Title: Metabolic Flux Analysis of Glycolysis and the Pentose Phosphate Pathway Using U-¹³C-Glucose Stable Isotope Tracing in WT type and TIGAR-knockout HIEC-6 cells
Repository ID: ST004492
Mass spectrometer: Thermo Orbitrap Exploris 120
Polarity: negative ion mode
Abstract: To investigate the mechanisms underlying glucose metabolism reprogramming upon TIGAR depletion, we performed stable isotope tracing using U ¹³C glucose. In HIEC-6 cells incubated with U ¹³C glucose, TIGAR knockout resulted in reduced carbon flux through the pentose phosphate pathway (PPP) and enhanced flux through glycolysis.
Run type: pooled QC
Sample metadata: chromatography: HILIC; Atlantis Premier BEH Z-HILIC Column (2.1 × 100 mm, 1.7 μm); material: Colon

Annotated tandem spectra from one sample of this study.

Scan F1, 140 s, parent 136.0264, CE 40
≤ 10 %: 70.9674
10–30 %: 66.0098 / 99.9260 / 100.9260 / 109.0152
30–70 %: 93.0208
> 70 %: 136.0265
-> C4H2N5O-; most likely C4H3N5O as [M-H]-. No structure assigned.

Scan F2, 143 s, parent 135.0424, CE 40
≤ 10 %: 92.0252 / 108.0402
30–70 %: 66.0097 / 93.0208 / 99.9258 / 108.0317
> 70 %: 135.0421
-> C4H3N6-; most likely C4H4N6 as [M-H]-. No structure assigned.

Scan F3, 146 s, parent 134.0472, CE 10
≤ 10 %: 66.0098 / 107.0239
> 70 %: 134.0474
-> Composition C5H4N5-; not identified further.

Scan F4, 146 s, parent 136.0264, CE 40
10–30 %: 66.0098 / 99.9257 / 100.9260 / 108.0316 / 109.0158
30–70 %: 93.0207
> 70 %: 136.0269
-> C4H2N5O-; most likely C4H3N5O as [M-H]-. No structure assigned.

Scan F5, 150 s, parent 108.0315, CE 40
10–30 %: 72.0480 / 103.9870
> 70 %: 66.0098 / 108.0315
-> C3H2N5-; most likely C3H3N5 as [M-H]-. No structure assigned.

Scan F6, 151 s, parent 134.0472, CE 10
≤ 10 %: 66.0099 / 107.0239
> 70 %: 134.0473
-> Composition C5H4N5-; not identified further.

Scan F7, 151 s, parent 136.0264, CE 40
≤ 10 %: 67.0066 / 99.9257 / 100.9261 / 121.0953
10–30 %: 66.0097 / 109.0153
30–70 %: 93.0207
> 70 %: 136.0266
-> C4H2N5O-; most likely C4H3N5O as [M-H]-. No structure assigned.

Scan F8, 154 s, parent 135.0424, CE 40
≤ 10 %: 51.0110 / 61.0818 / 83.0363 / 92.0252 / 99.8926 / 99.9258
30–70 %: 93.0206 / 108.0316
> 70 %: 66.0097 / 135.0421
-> C4H3N6-; most likely C4H4N6 as [M-H]-. No structure assigned.
Ranked candidates for C4H4N6 [M-H]-: [1,2,4]triazolo[1,5-a][1,3,5]triazin-7-amine, Nc1ncnc2ncnn12 (0.08); 4,6-diamino-1,3,5-triazine-2-carbonitrile, N#Cc1nc(N)nc(N)n1 (0.04); not listed (0.88)

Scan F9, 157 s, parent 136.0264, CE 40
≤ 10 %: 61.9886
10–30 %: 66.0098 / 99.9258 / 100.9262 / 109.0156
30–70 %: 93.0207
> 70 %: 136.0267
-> Composition C4H2N5O-; not identified further.

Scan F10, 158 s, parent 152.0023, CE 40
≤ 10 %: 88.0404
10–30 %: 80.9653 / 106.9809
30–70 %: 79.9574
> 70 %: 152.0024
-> C3H6NO4S-; most likely C3H7NO4S as [M-H]-. No structure assigned. Likely class: Organic sulfonic acids and derivatives.
Ranked candidates for C3H7NO4S [M-H]-: 2-formamidoethanesulfonic acid, O=CNCCS(=O)(=O)O (in silico) (0.19); not listed (0.81)
Peaks: 80.9653 HO3S- (loss of C3H5NO); 88.0404 C3H6NO2- (loss of O2S); 106.9809 C2H3O3S- (loss of CH3NO); 152.0024 C3H6NO4S- precursor

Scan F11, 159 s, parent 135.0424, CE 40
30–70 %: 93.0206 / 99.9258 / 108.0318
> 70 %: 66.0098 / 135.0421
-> C4H3N6-; most likely C4H4N6 as [M-H]-. No structure assigned.
Ranked candidates for C4H4N6 [M-H]-: [1,2,4]triazolo[1,5-a][1,3,5]triazin-7-amine, Nc1ncnc2ncnn12 (0.05); 4,6-diamino-1,3,5-triazine-2-carbonitrile, N#Cc1nc(N)nc(N)n1 (0.05); N=c1nc2nc[nH]nc-2[nH]1 (in silico) (0.03); not listed (0.87)

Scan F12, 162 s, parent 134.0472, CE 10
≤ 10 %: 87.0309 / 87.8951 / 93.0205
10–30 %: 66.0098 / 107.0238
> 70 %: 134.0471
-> Composition C5H4N5-; not identified further.

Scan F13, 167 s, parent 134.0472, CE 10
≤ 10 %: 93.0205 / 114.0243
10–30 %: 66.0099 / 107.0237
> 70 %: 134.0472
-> Composition C5H4N5-; not identified further.

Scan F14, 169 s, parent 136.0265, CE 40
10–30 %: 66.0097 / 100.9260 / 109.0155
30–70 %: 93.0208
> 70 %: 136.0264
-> C4H2N5O-; most likely C4H3N5O as [M-H]-. No structure assigned.

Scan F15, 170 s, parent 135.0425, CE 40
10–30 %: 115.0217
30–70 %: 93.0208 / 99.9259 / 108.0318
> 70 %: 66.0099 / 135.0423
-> C4H3N6-; most likely C4H4N6 as [M-H]-. No structure assigned.
Ranked candidates for C4H4N6 [M-H]-: [1,2,4]triazolo[1,5-a][1,3,5]triazin-7-amine, Nc1ncnc2ncnn12 (0.05); 4,6-diamino-1,3,5-triazine-2-carbonitrile, N#Cc1nc(N)nc(N)n1 (0.05); N=c1nc2nc[nH]nc-2[nH]1 (in silico) (0.03); not listed (0.87)

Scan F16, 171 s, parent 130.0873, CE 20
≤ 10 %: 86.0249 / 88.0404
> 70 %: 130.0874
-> Composition C6H12NO2-; not identified further.
Peaks: 86.0249 C3H4NO2- (loss of C3H8); 88.0404 C3H6NO2- (loss of C3H6); 130.0874 C6H12NO2- precursor

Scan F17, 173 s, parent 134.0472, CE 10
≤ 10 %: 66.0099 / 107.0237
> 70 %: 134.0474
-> Composition C5H4N5-; not identified further.

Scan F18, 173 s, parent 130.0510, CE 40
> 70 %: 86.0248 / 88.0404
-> C5H8NO3-; most likely C5H9NO3 as [M-H]-. No structure assigned.
Ranked candidates for C5H9NO3 [M-H]-: N-Acetyl-beta-alanine, CC(=O)NCCC(=O)O (0.08); O=C(C=CO)NCCO (in silico) (0.03); not listed (0.89)
Peaks: 86.0248 C3H4NO2- (loss of C2H4O); 88.0404 C3H6NO2- (loss of C2H2O)
